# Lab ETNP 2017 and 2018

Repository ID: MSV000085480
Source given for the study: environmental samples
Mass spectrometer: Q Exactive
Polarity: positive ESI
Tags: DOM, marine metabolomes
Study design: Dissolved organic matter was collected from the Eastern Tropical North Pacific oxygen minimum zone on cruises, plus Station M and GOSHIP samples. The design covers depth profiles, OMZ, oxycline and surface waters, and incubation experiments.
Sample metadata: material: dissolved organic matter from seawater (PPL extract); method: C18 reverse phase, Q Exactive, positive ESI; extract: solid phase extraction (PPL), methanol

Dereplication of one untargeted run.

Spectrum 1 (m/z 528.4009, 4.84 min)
96.081 12 C6H10N+
113.108 4 C6H13N2+
114.091 69 C6H12NO+
115.075 6 C6H11O2+
209.165 10 C12H21N2O+
227.175 20 C12H23N2O2+
270.207 4 C15H28NO3+
302.232 10 C16H32NO4+
340.259 5 C18H34N3O3+
398.289 16 C22H40NO5+
415.316 17 C22H43N2O5+
510.388 4 C28H52N3O5+
511.372 8 C28H51N2O6+
528.399 100 precursor
Call: Ion C28H54N3O6+, likely [M+H]+ of C28H53N3O6; structure open.
Ranked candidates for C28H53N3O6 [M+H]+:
- COC(=O)CCCCCCCCOC(=O)CCCCCNC(=O)CCCCCNC(=O)CCCCCN (in silico), p=11%
- not listed, p=89%

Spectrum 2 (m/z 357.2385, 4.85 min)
96.081 12 C6H10N+
100.076 12 C5H10NO+
114.091 100 C6H12NO+
129.091 5 C7H13O2+
146.117 12 C7H16NO2+
154.086 7 C8H12NO2+
195.149 10 C11H19N2O+
212.128 6 C11H18NO3+
255.170 31 C13H23N2O3+
357.238 8 precursor
Call: Ion C18H33N2O5+, likely [M+H]+ of C18H32N2O5; structure open.

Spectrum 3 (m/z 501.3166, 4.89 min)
96.081 5 C6H10N+
114.091 100 C6H12NO+
115.075 37 C6H11O2+
129.091 5 C7H13O2+
146.117 6 C7H16NO2+
228.160 7 C12H22NO3+
242.175 49 C13H24NO3+
341.243 8 C18H33N2O4+
342.227 32 C18H32NO5+
369.238 8 C19H33N2O5+
469.291 5 C24H41N2O7+
501.317 9 precursor
Call: Ion C25H45N2O8+, likely [M+H]+ of C25H44N2O8; structure open.

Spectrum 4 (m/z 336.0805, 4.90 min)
79.054 5 C6H7+
96.081 4 C6H10N+
114.091 13 C6H12NO+
175.970 15 C5H7BrNO+
187.970 12 C6H7BrNO+
192.102 5 C11H14NO2+
230.017 6 C9H13BrNO+
254.017 29 C11H13BrNO+
272.028 100 C11H15BrNO2+
304.054 18 C12H19BrNO3+
Call: Ion C13H23BrNO4+, likely [M+H]+ of C13H22BrNO4; structure open. Class: Fatty Acyls.

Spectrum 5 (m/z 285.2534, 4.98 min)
88.112 22 C5H14N+
96.081 4 C6H10N+
98.984 5
114.091 100 C6H12NO+
183.149 31 C10H19N2O+
183.185 11 C11H23N2+
184.170 90 C11H22NO+
197.165 5 C11H21N2O+
201.196 48 C11H25N2O+
208.133 5
285.254 42 precursor
Call: Ion C16H33N2O2+, likely [M+H]+ of C16H32N2O2; structure open. Class: Fatty Acyls.
Ranked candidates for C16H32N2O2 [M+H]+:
- CCCCCNC(=O)CCCCCNC(=O)CCCC (in silico), p=10%
- not listed, p=90%

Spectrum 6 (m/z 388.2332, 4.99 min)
96.081 20 C6H10N+
111.044 4 C6H7O2+
114.091 100 C6H12NO+
115.075 84 C6H11O2+
129.091 8 C7H13O2+
178.123 6 C11H16NO+
206.117 17 C12H16NO2+
224.128 22 C12H18NO3+
228.159 13 C12H22NO3+
256.154 16 C13H22NO4+
388.233 4 precursor
Call: The ion is C19H34NO7+.

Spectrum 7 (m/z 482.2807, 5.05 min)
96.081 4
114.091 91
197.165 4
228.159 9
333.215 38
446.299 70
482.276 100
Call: No confident match or formula.

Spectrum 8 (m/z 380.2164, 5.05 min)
96.081 100 C6H10N+
114.091 80 C6H12NO+
121.040 6 C6H5N2O+
129.091 15 C7H13O2+
146.118 36 C7H16NO2+
191.118 19 C11H15N2O+
234.124 22 C12H16N3O2+
235.108 31 C12H15N2O3+
242.175 6 C13H24NO3+
345.169 5
348.191 8 C18H26N3O4+
363.180 5
380.217 58 precursor
Call: Ion C19H30N3O5+, likely [M+H]+ of C19H29N3O5; structure open.

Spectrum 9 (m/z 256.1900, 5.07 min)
83.086 38 C6H11+
114.091 100 C6H12NO+
129.091 7 C7H13O2+
146.117 33 C7H16NO2+
256.190 8 precursor
Call: Ion C14H26NO3+, likely [M+H]+ of C14H25NO3; structure open.
Ranked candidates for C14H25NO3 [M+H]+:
- methyl 6-(cyclohexanecarbonylamino)hexanoate, COC(=O)CCCCCNC(=O)C1CCCCC1, p=30%
- 7-(cyclohexanecarbonylamino)heptanoic acid, O=C(O)CCCCCCNC(=O)C1CCCCC1, p=10%
- not listed, p=60%

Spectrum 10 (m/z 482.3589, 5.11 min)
96.081 11 C6H10N+
114.091 100 C6H12NO+
129.091 6 C7H13O2+
206.117 9 C12H16NO2+
210.185 38 C13H24NO+
224.128 13 C12H18NO3+
227.212 11 C13H27N2O+
256.154 21 C13H22NO4+
273.181 8 C13H25N2O4+
323.269 10 C19H35N2O2+
324.253 9 C19H34NO3+
482.360 7 precursor
Call: The ion is C26H48N3O5+.

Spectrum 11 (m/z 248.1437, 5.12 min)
156.081 22 C11H10N+
170.096 21 C12H12N+
233.121 1
248.144 100 precursor
Call: Ion C18H18N+, likely [M+H]+ of C18H17N; structure open.

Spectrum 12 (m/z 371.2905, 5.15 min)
114.091 100 C6H12NO+
131.118 5 C6H15N2O+
208.133 12
225.160 19 C12H21N2O2+
227.175 12 C12H23N2O2+
243.170 31 C12H23N2O3+
371.290 8 precursor
Call: The ion is C20H39N2O4+.

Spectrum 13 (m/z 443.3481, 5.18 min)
96.081 17 C6H10N+
111.117 13 C8H15+
113.107 4 C6H13N2+
114.091 58 C6H12NO+
132.102 10 C6H14NO2+
209.165 8 C12H21N2O+
227.175 46 C12H23N2O2+
228.160 21 C12H22NO3+
242.212 7 C14H28NO2+
245.186 19 C12H25N2O3+
338.269 16 C20H36NO3+
355.296 33 C20H39N2O3+
426.321 8 C24H44NO5+
443.348 100 precursor
Call: The ion is C24H47N2O5+. Class: Fatty Acyls.

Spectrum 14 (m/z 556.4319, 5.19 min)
96.081 12 C6H10N+
111.117 7 C8H15+
114.091 38 C6H12NO+
209.165 15 C12H21N2O+
227.175 20 C12H23N2O2+
228.159 14 C12H22NO3+
245.186 8 C12H25N2O3+
322.249 8 C18H32N3O2+
338.269 8 C20H36NO3+
340.259 11 C18H34N3O3+
355.295 7 C20H39N2O3+
358.270 8 C18H36N3O4+
468.379 17 C26H50N3O4+
556.432 100 precursor
Call: Ion C30H58N3O6+, likely [M+H]+ of C30H57N3O6; structure open.

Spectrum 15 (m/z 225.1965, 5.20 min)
81.070 10 C6H9+
93.070 8 C7H9+
95.085 10 C7H11+
97.065 8 C6H9O+
107.085 11 C8H11+
110.096 9 C7H12N+
121.101 9 C9H13+
124.112 13 C8H14N+
138.128 10 C9H16N+
147.117 6 C11H15+
163.148 10 C12H19+
180.175 100 C12H22N+
207.138 11
208.169 9 C13H22NO+
Call: The ion is C13H25N2O+.

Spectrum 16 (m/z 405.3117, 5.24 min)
79.054 4 C6H7+
96.081 10 C6H10N+
105.070 27 C8H9+
107.086 4 C8H11+
114.091 100 C6H12NO+
115.075 6 C6H11O2+
115.094 5
119.086 8 C9H11+
133.101 7 C10H13+
227.176 12 C12H23N2O2+
228.160 5 C12H22NO3+
292.227 12 C18H30NO2+
388.285 24 C24H38NO3+
405.312 73 precursor
Call: Ion C24H41N2O3+, likely [M+H]+ of C24H40N2O3; structure open.

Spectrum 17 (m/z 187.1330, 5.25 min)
109.101 100 C8H13+
127.112 27 C8H15O+
137.096 10 C9H13O+
155.107 17 C9H15O2+
Call: Ion C10H19O3+, likely [M+H]+ of C10H18O3; structure open.

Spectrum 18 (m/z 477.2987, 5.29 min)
91.054 100 C7H7+
114.091 71 C6H12NO+
204.138 11 C13H18NO+
222.149 4 C13H20NO2+
228.159 7 C12H22NO3+
242.175 24 C13H24NO3+
317.222 7 C19H29N2O2+
318.206 37 C19H28NO3+
335.234 4 C19H31N2O3+
369.238 7 C19H33N2O5+
445.270 6 C25H37N2O5+
477.296 17 precursor
Call: Ion C26H41N2O6+, likely [M+H]+ of C26H40N2O6; structure open.

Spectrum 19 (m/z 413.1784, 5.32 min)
83.049 7 C5H7O+
85.028 68 C4H5O2+
107.085 4 C8H11+
114.091 29
119.085 5 C9H11+
133.101 5 C10H13+
161.096 8 C11H13O+
175.112 22 C12H15O+
203.106 8 C13H15O2+
219.085 11 C9H15O6+
221.117 62 C13H17O3+
277.180 7 C17H25O3+
395.244 35
413.181 100 precursor
Call: Ion C18H30NaO9+, likely [M+Na]+ of C18H30O9; structure open. This ion alone may not settle the call.

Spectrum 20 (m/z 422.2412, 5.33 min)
83.086 28 C6H11+
111.044 55 C6H7O2+
111.080 29 C7H11O+
115.075 23 C6H11O2+
129.055 26 C6H9O3+
143.070 22 C7H11O3+
157.086 24 C8H13O3+
161.081 18 C7H13O4+
175.097 22 C8H15O4+
189.112 38 C9H17O4+
213.112 30 C11H17O4+
217.107 32 C10H17O5+
245.138 72 C12H21O5+
387.202 100 C19H31O8+
Call: Ion C19H36NO9+, likely [M+NH4]+ of C19H32O9; structure open.

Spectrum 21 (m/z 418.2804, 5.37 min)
96.081 22 C6H10N+
114.091 100 C6H12NO+
129.091 10 C7H13O2+
178.123 7 C11H16NO+
206.118 19 C12H16NO2+
224.128 26 C12H18NO3+
228.159 6 C12H22NO3+
256.154 22 C13H22NO4+
Call: Ion C21H40NO7+, likely [M+H]+ of C21H39NO7; structure open.

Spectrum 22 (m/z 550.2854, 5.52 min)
83.086 25 C6H11+
111.044 65 C6H7O2+
111.080 31 C7H11O+
114.091 43
129.055 35 C6H9O3+
143.070 21 C7H11O3+
161.081 19 C7H13O4+
185.081 67 C9H13O4+
189.112 33 C9H17O4+
213.112 23 C11H17O4+
245.138 30 C12H21O5+
345.155 25 C16H25O8+
373.186 61 C18H29O8+
387.201 100 C19H31O8+
Call: The ion is C25H44NO12+. Class: Glycerolipids.

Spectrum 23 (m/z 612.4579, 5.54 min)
96.081 12 C6H10N+
114.091 100 C6H12NO+
129.091 8 C7H13O2+
146.118 9 C7H16NO2+
208.133 29 C12H18NO2+
228.160 12 C12H22NO3+
241.191 12 C13H25N2O2+
242.175 41 C13H24NO3+
259.201 17 C13H27N2O3+
355.259 15 C19H35N2O4+
466.327 81 C25H44N3O5+
468.343 8 C25H46N3O5+
484.338 23 C25H46N3O6+
612.459 16 precursor
Call: The ion is C33H62N3O7+.

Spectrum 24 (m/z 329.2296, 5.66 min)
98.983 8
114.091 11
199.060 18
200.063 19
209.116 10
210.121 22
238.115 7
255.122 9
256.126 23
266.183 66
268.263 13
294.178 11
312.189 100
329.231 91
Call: No annotation.

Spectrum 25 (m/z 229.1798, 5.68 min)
81.070 20 C6H9+
83.086 18 C6H11+
95.086 73 C7H11+
96.089 8
97.101 7 C7H13+
99.080 8 C6H11O+
109.101 28 C8H13+
123.080 43 C8H11O+
137.132 44 C10H17+
141.091 76 C8H13O2+
151.148 51 C11H19+
155.143 100 C10H19O+
169.159 23 C11H21O+
197.154 87 C12H21O2+
Call: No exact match. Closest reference: Methyl jasmonate, CCC=CCC1C(=O)CCC1CC(=O)OC ([M+H]+ 225.1485), shifted by +4.0313 (+H4). 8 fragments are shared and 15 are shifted. Ion C13H25O3+, neutral C13H24O3. Treat the relationship as a lead only.

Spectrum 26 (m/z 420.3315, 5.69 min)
83.086 17 C6H11+
89.060 44
93.070 14 C7H9+
95.085 23 C7H11+
107.085 28 C8H11+
109.101 16 C8H13+
114.091 32
121.101 26 C9H13+
133.086 19
135.117 100 C10H15+
149.133 12 C11H17+
151.096 37 C6H15O4+
191.179 34 C14H23+
195.123 55 C8H19O5+
Call: The ion is C22H46NO6+.

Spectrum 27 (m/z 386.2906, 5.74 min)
114.091 100 C6H12NO+
146.117 12 C7H16NO2+
242.175 9 C13H24NO3+
258.170 37 C13H24NO4+
Call: Ion C21H40NO5+, likely [M+H]+ of C21H39NO5; structure open. Class: Fatty Acyls.

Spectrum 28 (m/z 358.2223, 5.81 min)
99.044 28 C5H7O2+
183.102 27 C10H15O3+
215.128 100 C11H19O4+
Call: Best ion formula, uncertain: C18H32NO6+. This ion alone may not settle the call.

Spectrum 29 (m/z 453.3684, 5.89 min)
95.086 4 C7H11+
114.091 10 C6H12NO+
195.185 4 C12H23N2+
196.170 100 C12H22NO+
210.185 22 C13H24NO+
213.196 32 C12H25N2O+
227.212 5 C13H27N2O+
435.333 4
436.342 4 C26H46NO4+
Call: The ion is C26H49N2O4+.

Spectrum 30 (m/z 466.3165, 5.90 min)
114.091 100 C6H12NO+
146.117 10 C7H16NO2+
153.091 76 C9H13O2+
209.153 8 C13H21O2+
258.170 46 C13H24NO4+
466.316 8 precursor
Call: The ion is C26H44NO6+.

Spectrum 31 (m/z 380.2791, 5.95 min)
107.085 4 C8H11+
109.101 7 C8H13+
153.091 97 C9H13O2+
172.133 13 C9H18NO2+
173.117 8 C9H17O3+
209.154 100 C13H21O2+
213.185 13 C13H25O2+
Call: The ion is C22H38NO4+.

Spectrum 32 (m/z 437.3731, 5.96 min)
81.070 6 C6H9+
95.086 7 C7H11+
121.101 4 C9H13+
195.186 5 C12H23N2+
196.170 74 C12H22NO+
210.185 37 C13H24NO+
213.196 17 C12H25N2O+
227.212 7 C13H27N2O+
370.310 10 C25H40NO+
371.294 10
387.338 8 C25H43N2O+
388.321 41 C25H42NO2+
405.348 100 C25H45N2O2+
437.372 13 precursor
Call: The ion is C26H49N2O3+.

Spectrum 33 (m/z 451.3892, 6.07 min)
81.070 5 C6H9+
95.085 6 C7H11+
209.201 7 C13H25N2+
210.185 100 C13H24NO+
227.212 18 C13H27N2O+
384.326 9 C26H42NO+
385.310 9
401.353 7 C26H45N2O+
402.337 35 C26H44NO2+
419.363 86 C26H47N2O2+
451.389 10 precursor
Call: The ion is C27H51N2O3+.
